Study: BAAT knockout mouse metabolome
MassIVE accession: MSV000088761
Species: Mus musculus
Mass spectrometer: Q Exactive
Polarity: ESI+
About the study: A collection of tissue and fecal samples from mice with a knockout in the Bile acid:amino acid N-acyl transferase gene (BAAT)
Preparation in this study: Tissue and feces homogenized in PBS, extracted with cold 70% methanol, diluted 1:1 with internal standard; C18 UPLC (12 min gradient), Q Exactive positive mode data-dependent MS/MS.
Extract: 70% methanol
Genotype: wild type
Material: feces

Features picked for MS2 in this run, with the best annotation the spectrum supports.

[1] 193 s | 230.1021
strong (>30%): 70.0650 [C4H8N+] 86.0962 [C5H12N+] 116.0704 [C5H10NO2+] 184.0965 [C9H14NO3+ (CH2O2 lost)] 212.0912 [C10H14NO4+ (H2O lost)]
medium (5-30%): 87.0439 [C4H7O2+] 87.0995 117.0738
weak (<5%): 71.0683 114.0549 [C5H8NO2+] 230.1011 [C10H16NO5+ (precursor)]
Which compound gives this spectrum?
C10H16NO5+; most likely C10H15NO5 as [M+H]+. No structure assigned. Class: Carboxylic acids and derivatives.
Candidates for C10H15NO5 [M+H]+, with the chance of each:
- 0.16 1-(4-carboxybutanoyl)pyrrolidine-2-carboxylic acid, O=C(O)CCCC(=O)N1CCCC1C(=O)O
- 0.16 CC(CC(=O)O)C(=O)N1CCCC1C(=O)O
- 0.16 1-[(3R)-3-carboxybutanoyl]pyrrolidine-2-carboxylic acid, CC(CC(=O)N1CCCC1C(=O)O)C(=O)O
- 0.52 something else

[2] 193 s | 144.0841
strong (>30%): 144.0839 [C7H14NS+ (precursor)]
medium (5-30%): 115.0449 116.0527 [C5H10NS+ (C2H4 lost)]
weak (<5%): 84.0807 [C5H10N+ (C2H4S lost)] 88.0215 [C3H6NS+ (C4H8 lost)] 98.0600 98.0962 [C6H12N+ (CH2S lost)] 114.0369 [C5H8NS+ (C2H6 lost)] 129.0605
Identity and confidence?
Composition C7H14NS+; not identified further.
Candidates, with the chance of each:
- 0.26 2-sec-Butyl-4,5-dihydrothiazole, CCC(C)C1=NCCS1 as [M+H]+
- 0.07 3,3-diethyl-2H-1,3-thiazol-3-ium, CC[N+]1(CC)C=CSC1 as [M]+
- 0.07 3-ethyl-4,5-dimethyl-2H-1,3-thiazole, CCN1CSC(C)=C1C as [M+H]+
- 0.05 CCC1=[N+](CC)CCS1 as [M]+ (in silico)
- 0.55 something else

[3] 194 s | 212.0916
strong (>30%): 184.0966 [C9H14NO3+ (CO lost)] 212.0912 [C10H14NO4+ (precursor)]
medium (5-30%): 70.0651 [C4H8N+] 114.0547 [C5H8NO2+ (C5H6O2 lost)] 116.0705 [C5H10NO2+ (C5H4O2 lost)]
Annotation?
Composition C10H14NO4+; not identified further. Class: Carboxylic acids and derivatives.

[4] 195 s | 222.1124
strong (>30%): 58.0653 [C3H8N+] 119.0490 [C8H7O+] 135.0439 [C8H7O2+ (C4H9NO lost)] 178.1221 [C11H16NO+ (CO2 lost)] 222.1118 [C12H16NO3+ (precursor)]
medium (5-30%): 59.0731 107.0490 [C7H7O+] 118.0410 [C8H6O+•] 163.0387 [C9H7O3+ (C3H9N lost)]
weak (<5%): 65.0387 [C5H5+] 70.9548 70.9716 103.0539 [C8H7+] 162.0546 [C9H8NO2+ (C3H8O lost)] 176.0698 [C10H10NO2+ (C2H6O lost)]
Identity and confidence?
Composition C12H16NO3+; not identified further.

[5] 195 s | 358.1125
strong (>30%): 70.0650 [C4H8N+] 84.0804 [C5H10N+] 86.0962 [C5H12N+] 136.0389 [C7H6NO2+] 150.0550 [C8H8NO2+] 151.0390 [C8H7O3+] 178.0495 [C9H8NO3+] 179.0335 [C9H7O4+] 182.0448 [C8H8NO4+] 196.0601 [C9H10NO4+] 358.1115 [C15H20NO9+ (precursor)]
medium (5-30%): 56.0496 [C3H6N+] 60.0445 [C2H6NO+] 72.0807 [C4H10N+] 79.0539 [C6H7+] 84.0443 [C4H6NO+] 96.0442 [C5H6NO+] 105.0335 [C7H5O+] 106.0653 [C7H8N+] 107.0490 [C7H7O+] 110.0710 116.0704 [C5H10NO2+] 122.0600 [C7H8NO+] 129.1016 132.0440 [C8H6NO+] 132.1020 [C6H14NO2+] 134.0358 [C8H6O2+•] 134.0595 [C8H8NO+] 138.0546 [C7H8NO2+] 152.0699 [C8H10NO2+] 181.0961 238.0702 [C11H12NO5+] 256.0812 [C11H14NO6+] 298.0917 [C13H16NO7+ (C2H4O2 lost)] 316.1003 347.2750
Best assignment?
Composition C15H20NO9+; not identified further. Class: Carboxylic acids and derivatives. May be an in-source fragment.

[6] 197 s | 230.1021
strong (>30%): 70.0650 [C4H8N+] 86.0962 [C5H12N+] 116.0704 [C5H10NO2+] 184.0965 [C9H14NO3+ (CH2O2 lost)] 212.0913 [C10H14NO4+ (H2O lost)]
medium (5-30%): 87.0439 [C4H7O2+] 87.0995 114.0548 [C5H8NO2+] 115.0388 [C5H7O3+] 117.0738 230.1015 [C10H16NO5+ (precursor)]
Identity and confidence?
C10H16NO5+; most likely C10H15NO5 as [M+H]+. No structure assigned. Class: Carboxylic acids and derivatives.
Candidates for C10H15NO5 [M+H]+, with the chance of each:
- 0.16 1-(4-carboxybutanoyl)pyrrolidine-2-carboxylic acid, O=C(O)CCCC(=O)N1CCCC1C(=O)O
- 0.16 CC(CC(=O)O)C(=O)N1CCCC1C(=O)O
- 0.16 1-[(3R)-3-carboxybutanoyl]pyrrolidine-2-carboxylic acid, CC(CC(=O)N1CCCC1C(=O)O)C(=O)O
- 0.52 something else

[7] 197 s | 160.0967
strong (>30%): 57.0700 [C4H9+] 76.0392 [C2H6NO2+ (C5H8O lost)] 85.0647 [C5H9O+ (C2H5NO2 lost)] 113.9636 131.9740
medium (5-30%): 56.9424 71.0491 [C4H7O+ (C3H7NO2 lost)] 72.0442 [C3H6NO+ (C4H8O2 lost)] 72.0805 [C4H10N+ (C3H4O3 lost)] 72.9370 90.0549 [C3H8NO2+ (C4H6O lost)] 90.9475 91.0673 98.0597 [C5H8NO+ (C2H6O2 lost)] 100.0754 [C5H10NO+ (C2H4O2 lost)] 142.0862 [C7H12NO2+ (H2O lost)] 160.0966 [C7H14NO3+ (precursor)]
weak (<5%): 114.0911 [C6H12NO+ (CH2O2 lost)] 114.1277 136.9530
What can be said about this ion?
C7H14NO3+; most likely C7H13NO3 as [M+H]+. No structure assigned. Class: Carboxylic acids and derivatives.
Candidates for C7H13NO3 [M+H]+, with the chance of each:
- 0.29 Gly-C5:0, CCCCC(=O)NCC(=O)O
- 0.15 Isovalerylglycine, CC(C)CC(=O)NCC(=O)O
- 0.05 2-methylbutyrylglycine, CCC(C)C(=O)NCC(=O)O
- 0.51 something else

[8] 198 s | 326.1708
strong (>30%): 70.0650 [C4H8N+]
medium (5-30%): 86.0600 [C4H8NO+] 114.0547 [C5H8NO2+] 138.0914 [C8H12NO+] 183.1127 [C9H15N2O2+] 211.1071 [C10H15N2O3+] 213.1231 [C10H17N2O3+] 309.1441 [C15H21N2O5+ (NH3 lost)]
weak (<5%): 86.0963 [C5H12N+] 116.0706 [C5H10NO2+] 211.1434 [C11H19N2O2+] 326.1682 [C15H24N3O5+ (precursor)]
What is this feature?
C15H24N3O5+; most likely C15H23N3O5 as [M+H]+. No structure assigned.

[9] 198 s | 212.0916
strong (>30%): 70.0650 [C4H8N+] 184.0965 [C9H14NO3+ (CO lost)] 212.0910 [C10H14NO4+ (precursor)]
medium (5-30%): 114.0548 [C5H8NO2+ (C5H6O2 lost)] 116.0704 [C5H10NO2+ (C5H4O2 lost)]
Best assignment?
Composition C10H14NO4+; not identified further. Class: Carboxylic acids and derivatives.

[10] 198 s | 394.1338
strong (>30%): 72.0807 [C4H10N+] 84.0807 [C5H10N+] 120.0806 [C8H10N+] 134.0601 [C8H8NO+] 136.0392 [C7H6NO2+] 150.0549 [C8H8NO2+] 151.0387 [C8H7O3+] 178.0498 [C9H8NO3+] 179.0338 [C9H7O4+] 182.0442 [C8H8NO4+] 196.0602 [C9H10NO4+] 238.0704 298.0913 [C13H16NO7+ (C2H8O4 lost)] 316.1028 [C13H18NO8+ (C2H6O3 lost)] 358.1111 376.1222 [C15H22NO10+ (H2O lost)]
medium (5-30%): 60.0445 [C2H6NO+] 70.0651 [C4H8N+] 79.0542 [C6H7+] 81.0332 [C5H5O+] 84.0443 [C4H6NO+] 85.0283 [C4H5O2+] 86.0962 [C5H12N+] 91.0676 96.0442 [C5H6NO+] 106.0650 [C7H8N+] 108.0441 [C6H6NO+] 122.0595 [C7H8NO+] 123.0437 [C7H7O2+] 124.0393 [C6H6NO2+] 129.1018 132.0440 [C8H6NO+] 138.0546 [C7H8NO2+] 219.1487 220.0591 256.0791
What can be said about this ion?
C15H24NO11+; most likely C15H23NO11 as [M+H]+. No structure assigned.
Candidates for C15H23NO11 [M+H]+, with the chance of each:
- 0.32 CC(=O)NC1C(O)CC(O)(C(=O)O)OC1C(OC(C)=O)C(O)COC(C)=O
- 0.13 CC(=O)NC1C(O)CC(O)(C(=O)O)OC1C(O)C(COC(C)=O)OC(C)=O
- 0.07 CC(=O)NC(C(O)CC(=O)C(=O)O)C(O)C(OC(C)=O)C(O)COC(C)=O
- 0.48 something else

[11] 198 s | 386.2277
strong (>30%): 110.0711 [C5H8N3+] 386.2273 [C18H32N3O6+ (precursor)]
medium (5-30%): 70.0650 [C4H8N+] 83.0600 [C4H7N2+] 84.0806 [C5H10N+] 93.0446 [C5H5N2+] 95.0603 [C5H7N2+] 112.0867 [C5H10N3+] 156.0766 [C6H10N3O2+] 340.2226 [C17H30N3O4+ (CH2O2 lost)]
weak (<5%): 86.0962 [C5H12N+]
Annotation?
Ion formula probably C18H32N3O6+. Class: Carboxylic acids and derivatives.

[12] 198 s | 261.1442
strong (>30%): 84.0442 [C4H6NO+] 86.0962 [C5H12N+] 132.1017 [C6H14NO2+] 188.0706
medium (5-30%): 69.0696 118.0649 130.0494 [C5H8NO3+] 132.0807 144.0805 146.0597 170.0590 197.1284 198.1117 [C10H16NO3+ (CH5NO2 lost)] 215.1176 243.1331 [C11H19N2O4+ (H2O lost)] 244.1170 [C11H18NO5+ (NH3 lost)] 261.1440 [C11H21N2O5+ (precursor)]
weak (<5%): 56.0496 [C3H6N+] 72.0804 142.0653
Identity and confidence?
[M+H]+ of C11H20N2O5. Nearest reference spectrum gamma-Glutamylleucine, CC(C)CC(N=C(O)CCC(N)C(=O)O)C(=O)O; the fit is partial, so an isomer is as likely. Belongs to Organic acids and derivatives > Carboxylic acids and derivatives.

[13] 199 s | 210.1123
strong (>30%): 96.0442 [C5H6NO+] 210.1120 [C11H16NO3+ (precursor)]
medium (5-30%): 69.0697 [C5H9+] 73.0647 [C4H9O+] 122.0599 [C7H8NO+ (C4H8O2 lost)] 162.0549 [C9H8NO2+ (C2H8O lost)] 164.0598 168.0653 [C8H10NO3+ (C3H6 lost)]
weak (<5%): 163.0579
Annotation?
Ion formula probably C11H16NO3+.
Candidates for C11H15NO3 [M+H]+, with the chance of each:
- 0.14 2-(3-hydroxypyridin-1-ium-1-yl)-4-methylpentanoate, CC(C)CC(C(=O)[O-])[n+]1cccc(O)c1
- 0.86 something else

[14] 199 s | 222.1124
strong (>30%): 58.0653 [C3H8N+] 119.0490 [C8H7O+] 135.0438 [C8H7O2+ (C4H9NO lost)] 163.0388 [C9H7O3+ (C3H9N lost)] 178.1224 [C11H16NO+ (CO2 lost)] 222.1115 [C12H16NO3+ (precursor)]
medium (5-30%): 59.0731 91.0629 107.0489 [C7H7O+] 118.0410 [C8H6O+•] 162.0547 [C9H8NO2+ (C3H8O lost)] 176.0696 [C10H10NO2+ (C2H6O lost)] 204.0650
weak (<5%): 60.0809 [C3H10N+] 70.0648 [C4H8N+] 91.0676
Which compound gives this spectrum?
Composition C12H16NO3+; not identified further.

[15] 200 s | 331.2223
strong (>30%): 84.0806 [C5H10N+] 130.0861 [C6H12NO2+] 331.2227 [C16H31N2O5+ (precursor)]
medium (5-30%): 70.0650 [C4H8N+] 72.0807 [C4H10N+] 86.0962 [C5H12N+] 105.0574 132.0440 [C8H6NO+] 133.0476 163.0450 268.1898 [C15H26NO3+ (CH5NO2 lost)]
weak (<5%): 115.0861 [C5H11N2O+] 132.1017 [C6H14NO2+] 245.1107
What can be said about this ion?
C16H31N2O5+; most likely C16H30N2O5 as [M+H]+. No structure assigned. Class: Carboxylic acids and derivatives.
Candidates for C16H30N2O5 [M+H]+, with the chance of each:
- 0.12 NC(CCCCNC(=O)CCCCCCCCC(=O)O)C(=O)O (in silico)
- 0.07 NCCCCC(NC(=O)CCCCCCCCC(=O)O)C(=O)O (in silico)
- 0.81 something else

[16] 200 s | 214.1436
strong (>30%): 86.0964 [C5H12N+] 100.0754 [C5H10NO+] 168.1381 [C10H18NO+ (CH2O2 lost)] 214.1431 [C11H20NO3+ (precursor)]
medium (5-30%): 55.0544 [C4H7+] 57.0701 69.0697 [C5H9+] 70.0652 [C4H8N+] 73.0646 [C4H9O+] 82.0650 [C5H8N+] 84.0444 [C4H6NO+] 93.0701 97.0644 [C6H9O+] 122.0595 132.1361 136.0757 [C8H10NO+ (C3H10O2 lost)] 140.0700 [C7H10NO2+ (C4H10O lost)] 168.1015 [C9H14NO2+ (C2H6O lost)] 178.0848 196.0981
weak (<5%): 98.0597 [C5H8NO+]
What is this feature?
Level 3: related to the [M+H]+ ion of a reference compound, CCC=CC(=O)NC(C(=O)O)C(C)C, with +CH2 (+14.0157 Da). Likely C11H19NO3, observed as [M+H]+. The formula is firmer than the structure.

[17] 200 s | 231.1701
strong (>30%): 72.0807 [C4H10N+] 86.0963 [C5H12N+] 214.1433 [C11H20NO3+ (NH3 lost)]
medium (5-30%): 55.0544 [C4H7+] 56.0496 [C3H6N+] 69.0698 [C5H9+] 100.0755 [C5H10NO+] 118.0860 [C5H12NO2+] 132.1017 [C6H14NO2+ (C5H9NO lost)] 168.1380 [C10H18NO+ (CH5NO2 lost)] 231.1698 [C11H23N2O3+ (precursor)]
Best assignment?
C11H23N2O3+; most likely C11H22N2O3 as [M+H]+. No structure assigned. Class: Carboxylic acids and derivatives.
Candidates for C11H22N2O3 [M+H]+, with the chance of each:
- 0.15 Valylleucine, CC(C)CC(NC(=O)C(N)C(C)C)C(=O)O
- 0.09 ValylIsoleucine, CCC(C)C(NC(=O)C(N)C(C)C)C(=O)O
- 0.76 something else

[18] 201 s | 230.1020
strong (>30%): 70.0650 [C4H8N+] 86.0962 [C5H12N+] 116.0704 [C5H10NO2+] 184.0965 [C9H14NO3+ (CH2O2 lost)] 212.0913 [C10H14NO4+ (H2O lost)]
medium (5-30%): 87.0439 [C4H7O2+] 87.0995 114.0547 [C5H8NO2+] 115.0388 [C5H7O3+] 117.0739 230.1010 [C10H16NO5+ (precursor)]
weak (<5%): 81.0697 [C6H9+] 109.0647 [C7H9O+] 137.0596 [C8H9O2+ (C2H7NO3 lost)]
What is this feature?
C10H16NO5+; most likely C10H15NO5 as [M+H]+. No structure assigned. Class: Carboxylic acids and derivatives.
Candidates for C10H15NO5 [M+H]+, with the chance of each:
- 0.16 1-(4-carboxybutanoyl)pyrrolidine-2-carboxylic acid, O=C(O)CCCC(=O)N1CCCC1C(=O)O
- 0.16 CC(CC(=O)O)C(=O)N1CCCC1C(=O)O
- 0.16 1-[(3R)-3-carboxybutanoyl]pyrrolidine-2-carboxylic acid, CC(CC(=O)N1CCCC1C(=O)O)C(=O)O
- 0.52 something else
